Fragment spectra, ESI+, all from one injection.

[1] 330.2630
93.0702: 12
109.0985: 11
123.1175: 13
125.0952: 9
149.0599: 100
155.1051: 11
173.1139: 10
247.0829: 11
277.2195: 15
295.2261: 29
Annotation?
Composition C18H36NO4+; not identified further. tR 308 s.
Annotated peaks: 93.0702 C7H9+ | 125.0952 C8H13O+ | 149.0599 C9H9O2+ | 155.1051 C9H15O2+ | 295.2261 C18H31O3+ (loss of H2O + NH3)

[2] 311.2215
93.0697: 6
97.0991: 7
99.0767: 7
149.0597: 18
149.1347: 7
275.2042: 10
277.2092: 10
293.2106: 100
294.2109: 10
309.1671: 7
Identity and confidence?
Ion C18H31O4+, likely [M+H]+ of C18H30O4; structure open. tR 331 s.
Annotated peaks: 93.0697 C7H9+ | 149.0597 C9H9O2+ | 293.2106 C18H29O3+ (loss of H2O)

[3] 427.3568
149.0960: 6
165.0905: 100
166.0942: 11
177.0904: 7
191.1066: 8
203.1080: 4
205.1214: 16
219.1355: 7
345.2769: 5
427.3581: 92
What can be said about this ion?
Composition C29H47O2+; not identified further. Likely class: Prenol lipids. tR 444 s.
Annotated peaks: 149.0960 C10H13O+ | 165.0905 C10H13O2+ | 177.0904 C11H13O2+ | 191.1066 C12H15O2+ | 205.1214 C13H17O2+ | 345.2769 C23H37O2+ (loss of C6H10) | 427.3581 C29H47O2+ (precursor)

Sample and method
Organism or sample type: Homo sapiens
Acquired on: maXis
Material: feces
Project: Danone fermentation study
Tags: fecal, fermentation, fermented foods
Accession: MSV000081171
